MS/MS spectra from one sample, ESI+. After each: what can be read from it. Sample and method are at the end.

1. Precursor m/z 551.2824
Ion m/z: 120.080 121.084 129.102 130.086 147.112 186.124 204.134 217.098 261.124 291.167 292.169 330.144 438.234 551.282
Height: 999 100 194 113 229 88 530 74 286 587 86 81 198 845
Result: C25H39N6O8+; most likely C25H38N6O8 as [M+H]+. No structure assigned. Class: Polypeptides. (p = 0.98). Eluted at 2.1 min.
Possible structures for C25H38N6O8 [M+H]+ (probability): CC(=O)NC(C)C(=O)NC(Cc1ccccc1)C(=O)NC(CO)C(=O)NCC(=O)NC(CCCCN)C(=O)O (in silico): 0.23 | something else: 0.77
Assigned peaks: 130.086 C6H12NO2+ | 147.112 C6H15N2O2+ | 186.124 C8H16N3O2+ | 204.134 C8H18N3O3+ | 217.098 C12H13N2O2+ | 261.124 C14H17N2O3+ | 330.144 C17H20N3O4+ | 438.234 C20H32N5O6+ (C5H7NO2 lost) | 551.282 C25H39N6O8+ (precursor)

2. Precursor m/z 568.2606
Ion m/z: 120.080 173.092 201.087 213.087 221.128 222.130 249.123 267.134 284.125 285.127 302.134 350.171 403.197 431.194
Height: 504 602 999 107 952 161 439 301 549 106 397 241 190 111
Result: C25H38N5O10+; most likely C25H37N5O10 as [M+H]+. No structure assigned. Class: Polypeptides. (p = 0.99). Eluted at 2.3 min.
Possible structures for C25H37N5O10 [M+H]+ (probability): CC(N)C(=O)NC(CCC(=O)O)C(=O)NC(C(=O)NC(Cc1ccccc1)C(=O)NC(C(=O)O)C(C)O)C(C)O (in silico): 0.19 | something else: 0.81
Assigned peaks: 173.092 C7H13N2O3+ | 201.087 C8H13N2O4+ | 213.087 C9H13N2O4+ | 221.128 C12H17N2O2+ | 249.123 C13H17N2O3+ | 267.134 C13H19N2O4+ | 302.134 C12H20N3O6+

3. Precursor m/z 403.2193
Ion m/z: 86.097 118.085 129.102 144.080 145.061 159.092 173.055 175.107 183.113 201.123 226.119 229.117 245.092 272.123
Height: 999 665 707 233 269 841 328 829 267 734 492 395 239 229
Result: C17H31N4O7+; most likely C17H30N4O7 as [M+H]+. No structure assigned. Class: Polypeptides. (p = 0.97). Eluted at 2.3 min.
Possible structures for C17H30N4O7 [M+H]+ (probability): CC(C)CC(N)C(=O)NC(CC(=O)O)C(=O)NCC(=O)NC(C(=O)O)C(C)C (in silico): 0.09 | CCC(C)C(N)C(=O)NC(CC(=O)O)C(=O)NCC(=O)NC(C(=O)O)C(C)C (in silico): 0.08 | something else: 0.83
Assigned peaks: 86.097 C5H12N+ | 118.085 C5H12NO2+ | 144.080 C10H10N+ | 145.061 C5H9N2O3+ | 159.092 C10H11N2+ | 173.055 C6H9N2O4+ | 175.107 C7H15N2O3+ | 183.113 C9H15N2O2+ | 201.123 C9H17N2O3+ | 226.119 C10H16N3O3+ (C7H15NO4 lost) | 229.117 C10H17N2O4+ (C7H14N2O3 lost) | 272.123 C11H18N3O5+ (C6H13NO2 lost)

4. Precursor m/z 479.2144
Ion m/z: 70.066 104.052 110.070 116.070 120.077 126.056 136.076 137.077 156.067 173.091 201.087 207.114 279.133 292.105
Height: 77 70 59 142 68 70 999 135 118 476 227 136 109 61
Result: C22H31N4O8+; most likely C22H30N4O8 as [M+H]+. No structure assigned. (p = 0.94). Eluted at 2.4 min.
Assigned peaks: 70.066 C4H8N+ | 110.070 C5H8N3+ | 116.070 C5H10NO2+ | 126.056 C6H8NO2+ | 136.076 C8H10NO+ | 173.091 C7H13N2O3+ | 201.087 C8H13N2O4+ | 207.114 C11H15N2O2+ | 279.133 C14H19N2O4+

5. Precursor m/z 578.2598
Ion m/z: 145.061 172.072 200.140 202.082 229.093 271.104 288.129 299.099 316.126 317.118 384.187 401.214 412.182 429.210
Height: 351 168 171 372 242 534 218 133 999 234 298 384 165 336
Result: C22H40N7O9S+; most likely C22H39N7O9S as [M+H]+. No structure assigned. Class: Polypeptides. (p = 0.91). Eluted at 2.4 min.
Assigned peaks: 145.061 C5H9N2O3+ | 172.072 C6H10N3O3+

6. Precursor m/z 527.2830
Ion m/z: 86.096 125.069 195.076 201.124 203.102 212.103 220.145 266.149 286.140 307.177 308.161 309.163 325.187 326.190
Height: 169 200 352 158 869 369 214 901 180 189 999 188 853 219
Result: C23H39N6O8+; most likely C23H38N6O8 as [M+H]+. No structure assigned. (p = 0.92). Eluted at 2.5 min.
Possible structures for C23H38N6O8 [M+H]+ (probability): CC(C)CC(NC(=O)C1CCCN1C(=O)C(N)CC(N)=O)C(=O)N1CCCC1C(=O)NC(CO)C(=O)O (in silico): 0.07 | CCC(C)C(NC(=O)C1CCCN1C(=O)C(N)CC(N)=O)C(=O)N1CCCC1C(=O)NC(CO)C(=O)O (in silico): 0.04 | something else: 0.89
Assigned peaks: 86.096 C5H12N+ | 195.076 C9H11N2O3+ | 201.124 C9H17N2O3+ | 212.103 C9H14N3O3+ | 220.145 C12H18N3O+ | 266.149 C13H20N3O3+

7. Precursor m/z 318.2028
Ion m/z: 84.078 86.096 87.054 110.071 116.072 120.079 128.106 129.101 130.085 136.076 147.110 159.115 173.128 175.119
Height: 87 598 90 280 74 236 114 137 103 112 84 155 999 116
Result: C14H28N3O5+; most likely C14H27N3O5 as [M+H]+. No structure assigned. Class: Carboxylic acids and derivatives. (p = 0.92). Eluted at 2.5 min.
Possible structures for C14H27N3O5 [M+H]+ (probability): Ser-Leu-Val, CC(C)CC(NC(=O)C(N)CO)C(=O)NC(C(=O)O)C(C)C: 0.19 | Ser-Ile-Val, CCC(C)C(NC(=O)C(N)CO)C(=O)NC(C(=O)O)C(C)C: 0.11 | something else: 0.70
Assigned peaks: 86.096 C5H12N+ | 87.054 C3H7N2O+ | 110.071 C5H8N3+ | 116.072 C5H10NO2+ | 128.106 C7H14NO+ (C7H14N2O4 lost) | 130.085 C6H12NO2+ (C8H16N2O3 lost) | 136.076 C8H10NO+ (C6H18N2O4 lost) | 173.128 C8H17N2O2+ (C6H11NO3 lost)

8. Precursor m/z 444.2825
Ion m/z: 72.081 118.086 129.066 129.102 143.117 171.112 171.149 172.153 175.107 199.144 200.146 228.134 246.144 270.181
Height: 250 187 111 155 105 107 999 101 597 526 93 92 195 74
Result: C20H38N5O6+; most likely C20H37N5O6 as [M+H]+. No structure assigned. Class: Polypeptides. (p = 0.96). Eluted at 2.5 min.
Possible structures for C20H37N5O6 [M+H]+ (probability): CC(NC(=O)C(NC(=O)C(N)C(C)C)C(C)C)C(=O)NCC(=O)NC(C(=O)O)C(C)C (in silico): 0.21 | something else: 0.79
Assigned peaks: 72.081 C4H10N+ | 118.086 C5H12NO2+ | 129.066 C5H9N2O2+ | 143.117 C7H15N2O+ | 171.112 C8H15N2O2+ | 171.149 C9H19N2O+ | 175.107 C7H15N2O3+ | 199.144 C10H19N2O2+ | 228.134 C10H18N3O3+ | 246.144 C10H20N3O4+ (C10H18N2O2 lost) | 270.181 C13H24N3O3+ (C7H14N2O3 lost)

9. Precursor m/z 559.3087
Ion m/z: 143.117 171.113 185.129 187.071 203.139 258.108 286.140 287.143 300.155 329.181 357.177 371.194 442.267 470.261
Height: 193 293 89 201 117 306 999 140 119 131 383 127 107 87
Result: C24H43N6O9+; most likely C24H42N6O9 as [M+H]+. No structure assigned. Class: Carboxylic acids and derivatives. (p = 0.96). Eluted at 2.6 min.
Assigned peaks: 143.117 C7H15N2O+ | 171.113 C8H15N2O2+ | 185.129 C9H17N2O2+ | 203.139 C9H19N2O3+ | 258.108 C10H16N3O5+ | 300.155 C13H22N3O5+ | 357.177 C15H25N4O6+ | 442.267 C20H36N5O6+ (C4H7NO3 lost) | 470.261 C21H36N5O7+ (C3H7NO2 lost)

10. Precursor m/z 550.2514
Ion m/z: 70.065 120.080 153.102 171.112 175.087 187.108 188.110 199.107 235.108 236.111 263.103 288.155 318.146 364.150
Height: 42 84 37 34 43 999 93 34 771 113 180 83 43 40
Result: C25H36N5O9+; most likely C25H35N5O9 as [M+H]+. No structure assigned. Class: Polypeptides. (p = 0.98). Eluted at 2.6 min.
Possible structures for C25H35N5O9 [M+H]+ (probability): CC(NC(=O)C1CCCN1C(=O)C(NC(=O)C(Cc1ccccc1)NC(=O)C(N)CC(=O)O)C(C)O)C(=O)O (in silico): 0.21 | something else: 0.79
Assigned peaks: 70.065 C4H8N+ | 175.087 C10H11N2O+ | 187.108 C8H15N2O3+ | 235.108 C12H15N2O3+ | 263.103 C13H15N2O4+ | 288.155 C12H22N3O5+ | 318.146 C16H20N3O4+

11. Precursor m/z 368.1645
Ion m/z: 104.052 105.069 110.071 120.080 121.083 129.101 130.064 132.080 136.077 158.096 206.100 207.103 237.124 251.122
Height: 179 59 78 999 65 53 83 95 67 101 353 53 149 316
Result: C17H26N3O4S+; most likely C17H25N3O4S as [M+H]+. No structure assigned. (p = 0.99). Eluted at 2.7 min.
Possible structures for C17H25N3O4S [M+H]+ (probability): Met-Phe-Ala, CSCCC(N)C(=O)NC(Cc1ccccc1)C(=O)NC(C)C(=O)O: 0.47 | something else: 0.53
Assigned peaks: 104.052 C4H10NS+ | 105.069 C8H9+ | 110.071 C5H8N3+ | 130.064 C9H8N+ | 132.080 C9H10N+ | 136.077 C8H10NO+ | 158.096 C11H12N+ | 206.100 C12H16NS+ (C5H10N2O4 lost) | 251.122 C13H19N2OS+ (C4H7NO3 lost)

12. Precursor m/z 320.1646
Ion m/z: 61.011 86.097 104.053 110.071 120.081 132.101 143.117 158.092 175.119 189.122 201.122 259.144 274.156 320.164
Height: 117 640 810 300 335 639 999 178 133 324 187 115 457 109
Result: C13H26N3O4S+; most likely C13H25N3O4S as [M+H]+. No structure assigned. (p = 0.93). Eluted at 2.8 min.
Assigned peaks: 61.011 C2H5S+ | 86.097 C5H12N+ | 104.053 C4H10NS+ | 110.071 C5H8N3+ | 132.101 C6H14NO2+ (C7H12N2O2S lost) | 143.117 C7H15N2O+ (C6H11NO3S lost) | 158.092 C6H12N3O2+ (C7H14O2S lost) | 189.122 C8H17N2O3+ (C5H9NOS lost) | 201.122 C9H17N2O3+ (C4H9NOS lost) | 274.156 C12H24N3O2S+ (CH2O2 lost) | 320.164 C13H26N3O4S+ (precursor)

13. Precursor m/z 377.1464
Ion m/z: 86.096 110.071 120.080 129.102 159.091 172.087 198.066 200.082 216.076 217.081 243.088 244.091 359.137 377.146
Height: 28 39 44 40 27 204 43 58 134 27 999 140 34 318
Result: [M+H]+ of C17H20N4O6: Riboflavin, Cc1cc2nc3c(=O)[nH]c(=O)nc-3n(CC(O)C(O)C(O)CO)c2cc1C. Class: Pteridines and derivatives. (p = 0.93). Eluted at 2.8 min.
Possible structures for C17H20N4O6 [M+H]+ (probability): Riboflavin, Cc1cc2nc3c(=O)[nH]c(=O)nc-3n(CC(O)C(O)C(O)CO)c2cc1C: 0.93 | something else: 0.07
Assigned peaks: 172.087 C10H10N3+ | 198.066 C11H8N3O+ (C6H13NO5 lost) | 200.082 C11H10N3O+ (C6H11NO5 lost) | 216.076 C11H10N3O2+ (C6H11NO4 lost) | 377.146 C17H21N4O6+ (precursor)

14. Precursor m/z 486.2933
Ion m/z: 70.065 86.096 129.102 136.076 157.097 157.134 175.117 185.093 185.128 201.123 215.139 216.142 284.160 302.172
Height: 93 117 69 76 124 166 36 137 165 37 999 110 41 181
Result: C22H40N5O7+; most likely C22H39N5O7 as [M+H]+. No structure assigned. Class: Polypeptides. (p = 0.96). Eluted at 2.8 min.
Possible structures for C22H39N5O7 [M+H]+ (probability): CC(C)CC(N)C(=O)NC(C)C(=O)NC(CO)C(=O)N1CCCC1C(=O)NC(C(=O)O)C(C)C (in silico): 0.09 | CC(C)CC(NC(=O)C(C)N)C(=O)NC(CO)C(=O)N1CCCC1C(=O)NC(C(=O)O)C(C)C (in silico): 0.03 | something else: 0.88
Assigned peaks: 70.065 C4H8N+ | 86.096 C5H12N+ | 136.076 C8H10NO+ | 157.097 C7H13N2O2+ | 157.134 C8H17N2O+ | 185.093 C8H13N2O3+ | 185.128 C9H17N2O2+ | 215.139 C10H19N2O3+ | 284.160 C13H22N3O4+ | 302.172 C13H24N3O5+ (C9H16N2O2 lost)

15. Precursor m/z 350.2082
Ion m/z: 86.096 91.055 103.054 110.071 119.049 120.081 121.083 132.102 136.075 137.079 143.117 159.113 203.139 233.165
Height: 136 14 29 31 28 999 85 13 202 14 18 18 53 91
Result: C18H28N3O4+; most likely C18H27N3O4 as [M+H]+. No structure assigned. (p = 1.00). Eluted at 2.8 min.
Possible structures for C18H27N3O4 [M+H]+ (probability): Phe-Leu-Ala, CC(C)CC(NC(=O)C(N)Cc1ccccc1)C(=O)NC(C)C(=O)O: 0.14 | Phe-Ala-Ile, CCC(C)C(NC(=O)C(C)NC(=O)C(N)Cc1ccccc1)C(=O)O: 0.07 | Phe-Ile-Ala, CCC(C)C(NC(=O)C(N)Cc1ccccc1)C(=O)NC(C)C(=O)O: 0.06 | something else: 0.73
Assigned peaks: 86.096 C5H12N+ | 136.075 C8H10NO+ | 203.139 C9H19N2O3+ (C9H9NO lost) | 233.165 C14H21N2O+ (C4H7NO3 lost)

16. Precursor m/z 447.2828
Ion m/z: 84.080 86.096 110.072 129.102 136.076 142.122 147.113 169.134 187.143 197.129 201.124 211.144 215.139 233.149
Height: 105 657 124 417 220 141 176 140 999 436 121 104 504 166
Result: C20H39N4O7+; most likely C20H38N4O7 as [M+H]+. No structure assigned. (p = 0.93). Eluted at 2.8 min.
Assigned peaks: 84.080 C5H10N+ | 86.096 C5H12N+ | 110.072 C5H8N3+ | 136.076 C8H10NO+ | 142.122 C8H16NO+ | 147.113 C6H15N2O2+ | 169.134 C9H17N2O+ | 187.143 C9H19N2O2+ | 197.129 C10H17N2O2+ | 201.124 C9H17N2O3+ | 211.144 C11H19N2O2+ | 215.139 C10H19N2O3+ | 233.149 C10H21N2O4+

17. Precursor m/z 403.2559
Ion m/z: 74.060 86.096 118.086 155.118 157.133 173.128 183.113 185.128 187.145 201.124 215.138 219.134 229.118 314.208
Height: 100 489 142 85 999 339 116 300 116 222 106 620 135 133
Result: C18H35N4O6+; most likely C18H34N4O6 as [M+H]+. No structure assigned. Class: Polypeptides. (p = 0.99). Eluted at 2.9 min.
Possible structures for C18H34N4O6 [M+H]+ (probability): CC(C)CC(NC(=O)C(C)N)C(=O)NC(C(=O)NC(C(=O)O)C(C)C)C(C)O (in silico): 0.08 | CCC(C)C(NC(=O)C(C)N)C(=O)NC(C(=O)NC(C(=O)O)C(C)C)C(C)O (in silico): 0.04 | something else: 0.88
Assigned peaks: 74.060 C3H8NO+ | 86.096 C5H12N+ | 118.086 C5H12NO2+ | 155.118 C8H15N2O+ | 157.133 C8H17N2O+ | 173.128 C8H17N2O2+ | 183.113 C9H15N2O2+ | 185.128 C9H17N2O2+ | 187.145 C9H19N2O2+ | 201.124 C9H17N2O3+ | 215.138 C10H19N2O3+ (C8H16N2O3 lost) | 219.134 C9H19N2O4+ (C9H16N2O2 lost) | 229.118 C10H17N2O4+ (C8H18N2O2 lost) | 314.208 C15H28N3O4+ (C3H7NO2 lost)

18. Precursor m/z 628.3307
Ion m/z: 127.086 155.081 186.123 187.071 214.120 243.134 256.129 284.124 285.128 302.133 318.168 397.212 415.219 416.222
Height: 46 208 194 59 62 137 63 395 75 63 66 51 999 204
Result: C27H46N7O10+; most likely C27H45N7O10 as [M+H]+. No structure assigned. (p = 0.99). Eluted at 3.0 min.
Possible structures for C27H45N7O10 [M+H]+ (probability): CCC(C)C(NC(=O)C(CCC(=O)O)NC(=O)CNC(=O)C1CCCN1C(=O)C(NC(=O)C(N)CC(N)=O)C(C)C)C(=O)O (in silico): 0.08 | CC(C)CC(NC(=O)C(CCC(=O)O)NC(=O)CNC(=O)C1CCCN1C(=O)C(NC(=O)C(N)CC(N)=O)C(C)C)C(=O)O (in silico): 0.03 | something else: 0.89
Assigned peaks: 127.086 C6H11N2O+ | 155.081 C7H11N2O2+ | 186.123 C8H16N3O2+ | 397.212 C18H29N4O6+

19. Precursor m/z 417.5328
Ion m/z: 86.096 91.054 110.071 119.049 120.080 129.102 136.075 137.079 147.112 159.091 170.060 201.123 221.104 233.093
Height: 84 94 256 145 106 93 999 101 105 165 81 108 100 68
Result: Unassigned. Eluted at 3.0 min.

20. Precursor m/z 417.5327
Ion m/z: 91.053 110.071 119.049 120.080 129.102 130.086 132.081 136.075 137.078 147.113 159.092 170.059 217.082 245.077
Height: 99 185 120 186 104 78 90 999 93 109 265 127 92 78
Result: No confident match or formula. Eluted at 3.1 min.

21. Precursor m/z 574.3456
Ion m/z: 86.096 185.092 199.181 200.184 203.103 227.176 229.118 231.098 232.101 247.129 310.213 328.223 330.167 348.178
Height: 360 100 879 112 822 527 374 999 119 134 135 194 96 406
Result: C26H48N5O9+; most likely C26H47N5O9 as [M+H]+. No structure assigned. (p = 0.99). Eluted at 3.1 min.
Assigned peaks: 86.096 C5H12N+ | 185.092 C8H13N2O3+ | 199.181 C11H23N2O+ | 203.103 C8H15N2O4+ | 227.176 C12H23N2O2+ | 229.118 C10H17N2O4+ | 231.098 C9H15N2O5+ | 247.129 C10H19N2O5+ | 328.223 C16H30N3O4+ | 330.167 C14H24N3O6+ | 348.178 C14H26N3O7+

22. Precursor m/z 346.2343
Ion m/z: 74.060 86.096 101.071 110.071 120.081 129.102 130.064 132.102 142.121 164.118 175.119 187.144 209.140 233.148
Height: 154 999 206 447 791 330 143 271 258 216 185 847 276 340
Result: C16H32N3O5+; most likely C16H31N3O5 as [M+H]+. No structure assigned. (p = 0.97). Eluted at 3.1 min.
Assigned peaks: 74.060 C3H8NO+ | 86.096 C5H12N+ | 101.071 C4H9N2O+ | 110.071 C5H8N3+ | 130.064 C9H8N+ | 132.102 C6H14NO2+ | 142.121 C8H16NO+ | 164.118 C9H14N3+ (C7H18O5 lost) | 187.144 C9H19N2O2+ (C7H13NO3 lost) | 233.148 C10H21N2O4+ (C6H11NO lost)

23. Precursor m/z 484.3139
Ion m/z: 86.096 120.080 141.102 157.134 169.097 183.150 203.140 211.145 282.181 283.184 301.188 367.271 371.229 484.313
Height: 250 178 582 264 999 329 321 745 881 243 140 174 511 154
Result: C23H42N5O6+; most likely C23H41N5O6 as [M+H]+. No structure assigned. Class: Polypeptides. (p = 0.97). Eluted at 3.2 min.
Assigned peaks: 86.096 C5H12N+ | 141.102 C7H13N2O+ | 157.134 C8H17N2O+ | 169.097 C8H13N2O2+ | 183.150 C10H19N2O+ | 203.140 C9H19N2O3+ | 211.145 C11H19N2O2+ | 282.181 C14H24N3O3+ | 301.188 C13H25N4O4+ (C10H17NO2 lost) | 367.271 C19H35N4O3+ (C4H7NO3 lost) | 484.313 C23H42N5O6+ (precursor)

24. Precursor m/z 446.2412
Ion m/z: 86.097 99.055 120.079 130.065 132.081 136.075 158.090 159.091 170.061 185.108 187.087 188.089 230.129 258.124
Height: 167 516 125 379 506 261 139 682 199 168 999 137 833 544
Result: C22H32N5O5+; most likely C22H31N5O5 as [M+H]+. No structure assigned. Class: Polypeptides. (p = 0.99). Eluted at 3.3 min.
Possible structures for C22H31N5O5 [M+H]+ (probability): CC(N)C(=O)NC(Cc1c[nH]c2ccccc12)C(=O)NC(C)C(=O)NC(C(=O)O)C(C)C (in silico): 0.21 | something else: 0.79
Assigned peaks: 86.097 C5H12N+ | 99.055 C4H7N2O+ | 130.065 C9H8N+ | 132.081 C9H10N+ | 136.075 C8H10NO+ | 158.090 C6H12N3O2+ | 159.091 C10H11N2+ | 170.061 C11H8NO+ | 185.108 C12H13N2+ | 187.087 C11H11N2O+ | 230.129 C13H16N3O+ | 258.124 C14H16N3O2+ (C8H16N2O3 lost)

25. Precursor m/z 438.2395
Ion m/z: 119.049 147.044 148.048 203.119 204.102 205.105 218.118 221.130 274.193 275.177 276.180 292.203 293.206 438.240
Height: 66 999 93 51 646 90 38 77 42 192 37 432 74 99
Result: [M+H]+ of Dicoumaroyl Spermidine (C25H31N3O4); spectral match. O=C(C=Cc1ccc(O)cc1)NCCCCNCCCNC(=O)C=Cc1ccc(O)cc1. Belongs to Benzenoids / Benzene and substituted derivatives. Eluted at 3.4 min.
Assigned peaks: 119.049 C8H7O+ | 147.044 C9H7O2+ coumaroyl acylium | 203.119 C12H15N2O+ | 204.102 C12H14NO2+ | 274.193 C16H24N3O+ (C9H8O3 lost) | 438.240 C25H32N3O4+ (precursor)

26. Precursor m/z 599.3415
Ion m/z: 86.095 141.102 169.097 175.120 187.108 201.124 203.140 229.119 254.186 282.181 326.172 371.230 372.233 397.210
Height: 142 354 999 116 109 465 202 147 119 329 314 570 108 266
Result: C27H47N6O9+; most likely C27H46N6O9 as [M+H]+. No structure assigned. Class: Polypeptides. (p = 0.97). Eluted at 3.4 min.
Assigned peaks: 86.095 C5H12N+ | 141.102 C7H13N2O+ | 169.097 C8H13N2O2+ | 187.108 C8H15N2O3+ | 201.124 C9H17N2O3+ | 203.140 C9H19N2O3+ | 254.186 C13H24N3O2+ | 397.210 C18H29N4O6+

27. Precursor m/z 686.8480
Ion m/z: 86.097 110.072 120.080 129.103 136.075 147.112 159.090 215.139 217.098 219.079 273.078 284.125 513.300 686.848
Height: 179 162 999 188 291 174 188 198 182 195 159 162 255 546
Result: Not annotated. Eluted at 3.6 min.

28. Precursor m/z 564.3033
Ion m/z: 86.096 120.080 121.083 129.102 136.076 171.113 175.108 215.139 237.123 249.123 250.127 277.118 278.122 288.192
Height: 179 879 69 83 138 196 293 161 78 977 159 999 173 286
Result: C27H42N5O8+; most likely C27H41N5O8 as [M+H]+. No structure assigned. (p = 0.94). Eluted at 3.7 min.
Possible structures for C27H41N5O8 [M+H]+ (probability): CC(C)CC(NC(=O)C(CCC(=O)O)NC(=O)C(N)Cc1ccccc1)C(=O)NCC(=O)NC(C(=O)O)C(C)C (in silico): 0.12 | something else: 0.88
Assigned peaks: 86.096 C5H12N+ | 136.076 C8H10NO+ | 171.113 C8H15N2O2+ | 175.108 C7H15N2O3+ | 215.139 C10H19N2O3+ | 237.123 C12H17N2O3+ | 249.123 C13H17N2O3+ | 277.118 C14H17N2O4+

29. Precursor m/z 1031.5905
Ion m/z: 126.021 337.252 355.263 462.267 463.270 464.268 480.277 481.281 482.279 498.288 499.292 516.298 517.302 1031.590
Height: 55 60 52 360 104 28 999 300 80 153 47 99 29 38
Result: Composition C52H91N2O14S2+; not identified further. (p = 1.00). Eluted at 3.9 min.
Possible structures for C26H45NO7S [2M+H]+ (probability): taurohyocholic acid, CC(CCC(=O)NCCS(=O)(=O)O)C1CCC2C3C(O)C(O)C4CC(O)CCC4(C)C3CCC12C: 0.30 | something else: 0.70
Assigned peaks: 126.021 C2H8NO3S+ | 1031.590 C52H91N2O14S2+ (precursor)

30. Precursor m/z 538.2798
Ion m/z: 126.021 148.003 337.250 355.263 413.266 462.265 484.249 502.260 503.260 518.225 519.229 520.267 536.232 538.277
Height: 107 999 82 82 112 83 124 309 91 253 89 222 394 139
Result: C26H45NNaO7S+; most likely C26H45NO7S as [M+Na]+. No structure assigned. Class: Steroids and steroid derivatives. (p = 0.99). Eluted at 4.0 min.
Possible structures for C26H45NO7S [M+Na]+ (probability): taurohyocholic acid, CC(CCC(=O)NCCS(=O)(=O)O)C1CCC2C3C(O)C(O)C4CC(O)CCC4(C)C3CCC12C: 0.30 | CC(CCC(=O)NCCS(=O)(=O)O)C1CCC2C3C(O)CC4CC(O)CCC4(C)C3C(O)CC12C: 0.04 | CC(CCC(=O)NCCS(=O)(=O)O)C1CCC2C3CC(O)C4CC(O)CCC4(C)C3CC(O)C12C: 0.04 | something else: 0.62
Assigned peaks: 126.021 C2H8NO3S+ | 520.267 C26H43NNaO6S+ (H2O lost) | 538.277 C26H45NNaO7S+ (precursor)

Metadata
Organism or sample type: Mus musculus
Instrument: impact
Preparation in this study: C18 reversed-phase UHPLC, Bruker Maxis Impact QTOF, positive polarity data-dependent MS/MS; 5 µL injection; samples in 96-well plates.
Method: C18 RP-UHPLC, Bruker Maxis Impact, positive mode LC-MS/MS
